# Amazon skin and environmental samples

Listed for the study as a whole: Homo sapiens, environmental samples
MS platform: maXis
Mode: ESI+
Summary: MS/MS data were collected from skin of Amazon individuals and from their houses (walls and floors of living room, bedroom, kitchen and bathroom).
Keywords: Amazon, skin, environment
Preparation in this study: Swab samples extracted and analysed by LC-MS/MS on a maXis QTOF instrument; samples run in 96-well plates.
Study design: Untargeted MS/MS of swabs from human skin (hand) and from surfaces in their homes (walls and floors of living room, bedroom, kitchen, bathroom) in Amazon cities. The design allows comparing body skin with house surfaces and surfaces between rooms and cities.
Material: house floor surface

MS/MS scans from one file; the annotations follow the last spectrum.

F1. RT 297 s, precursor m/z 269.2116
269.2109 100 "C16H29O3+ precursor", 251.2012 97 "C16H27O2+ (H2O lost)", 233.1918 23, 107.0870 16, 105.0703 15 "C8H9+", 251.1637 15, 252.2052 14, 147.1171 13 "C11H15+", 193.1584 12 "C13H21O+ (C3H8O2 lost)", 109.1013 9 "C8H13+"
F2. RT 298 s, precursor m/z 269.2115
251.2009 100 "C16H27O2+ (H2O lost)", 269.2121 72 "C16H29O3+ precursor", 109.1009 21 "C8H13+", 233.1903 19 "C16H25O+ (2 H2O lost)", 215.1770 12, 95.0846 11 "C7H11+", 267.1606 10, 97.0650 10 "C6H9O+", 147.1196 9, 121.1004 9 "C9H13+"
F3. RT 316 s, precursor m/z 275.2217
239.2014 100 "C15H27O2+ (2 H2O lost)", 221.1903 73 "C15H25O+ (3 H2O lost)", 211.2081 58, 203.1784 46 "C15H23+ (H8O4 lost)", 109.1005 40 "C8H13+", 177.1647 38 "C13H21+ (C2H10O4 lost)", 123.1159 34 "C9H15+", 97.1009 30 "C7H13+", 149.1297 26, 117.0537 26 "C5H9O3+"
F4. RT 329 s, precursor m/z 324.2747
307.2489 100 "C16H35O5+ (NH3 lost)", 308.2517 21, 195.1217 14 "C8H19O5+", 133.0858 10 "C6H13O3+", 89.0603 10 "C4H9O2+", 201.1862 6, 151.0972 5 "C6H15O4+", 196.1218 5, 107.0690 4
F5. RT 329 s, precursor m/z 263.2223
151.0962 100 "C6H15O4+", 263.2197 94 "C14H31O4+ precursor", 133.0853 62, 89.0600 53, 157.1622 24, 134.0875 16, 107.0722 15, 152.0987 14, 201.1845 13 "C12H25O2+ (C2H6O2 lost)", 197.1138 10
F6. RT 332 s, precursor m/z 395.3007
395.3003 100 "C20H43O7+ precursor", 133.0857 74 "C6H13O3+", 89.0592 66 "C4H9O2+", 177.1128 46 "C8H17O4+", 283.1762 40 "C12H27O7+", 201.1861 24 "C12H25O2+", 157.1581 24 "C10H21O+", 221.1379 12 "C10H21O5+", 195.1231 11 "C8H19O5+", 113.1327 10 "C8H17+"
F7. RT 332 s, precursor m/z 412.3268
395.3009 100 "C20H43O7+ (NH3 lost)", 119.0852 60 "C9H11+", 133.0870 31 "C6H13O3+", 412.3269 29 "C20H46NO7+ precursor", 396.3031 21, 135.0797 15 "C9H11O+", 89.0601 13 "C4H9O2+", 201.1853 9 "C12H25O2+", 283.1757 9 "C12H27O7+", 177.1114 9 "C8H17O4+"
F8. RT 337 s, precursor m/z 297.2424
279.2324 100 "C18H31O2+ (H2O lost)", 281.2122 89 "C17H29O3+ (CH4 lost)", 297.2410 40 "C18H33O3+ precursor", 280.2377 27, 99.0831 24, 125.0954 22 "C8H13O+", 263.2033 19, 167.1029 17, 219.2147 17, 278.2150 17

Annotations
F1 (269.2116): Ion formula C16H29O3+; adduct and structure open.
Possible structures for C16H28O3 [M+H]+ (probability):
- oxacycloheptadecane-2,14-dione, O=C1CCCCCCCCCCCC(=O)OCCC1: 0.07
- oxacycloheptadecane-2,15-dione, O=C1CCCCCCCCCCCCC(=O)OCC1: 0.04
- none of these: 0.89
F2 (269.2115): Ion formula C16H29O3+; adduct and structure open.
F3 (275.2217): C15H31O4+; most likely C15H30O4 as [M+H]+. No structure assigned.
F4 (324.2747): C16H38NO5+; most likely C16H34O5 as [M+NH4]+. No structure assigned. Likely class: Organooxygen compounds.
Possible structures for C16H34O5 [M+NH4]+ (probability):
- CCCCCCCCOCCOCCOCCOCCO: 0.47
- 2-[2-[2-[2-(6-methylheptoxy)ethoxy]ethoxy]ethoxy]ethanol, CC(C)CCCCCOCCOCCOCCOCCO: 0.11
- 2-[2-[2-[2-(5-methylheptoxy)ethoxy]ethoxy]ethoxy]ethanol, CCC(C)CCCCOCCOCCOCCOCCO: 0.09
- 2-[2-[2-[2-(3-methylheptoxy)ethoxy]ethoxy]ethoxy]ethanol, CCCCC(C)CCOCCOCCOCCOCCO: 0.06
- none of these: 0.27
F5 (263.2223): C14H31O4+; most likely C14H30O4 as [M+H]+. No structure assigned. Likely class: Organooxygen compounds.
Possible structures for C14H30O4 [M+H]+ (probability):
- 2-[2-(2-octoxyethoxy)ethoxy]ethanol, CCCCCCCCOCCOCCOCCO: 0.38
- 2-[2-[2-(2-methylheptoxy)ethoxy]ethoxy]ethanol, CCCCCC(C)COCCOCCOCCO: 0.03
- none of these: 0.59
F6 (395.3007): C20H43O7+; most likely C20H42O7 as [M+H]+. No structure assigned. Likely class: Organooxygen compounds.
Possible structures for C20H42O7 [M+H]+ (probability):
- CCCCCCCCOCCOCCOCCOCCOCCOCCO: 0.27
- none of these: 0.73
F7 (412.3268): C20H46NO7+; most likely C20H42O7 as [M+NH4]+. No structure assigned. Likely class: Organooxygen compounds.
Possible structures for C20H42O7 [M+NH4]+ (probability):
- CCCCCCCCOCCOCCOCCOCCOCCOCCO: 0.47
- none of these: 0.53
F8 (297.2424): Ion formula C18H33O3+; adduct and structure open.
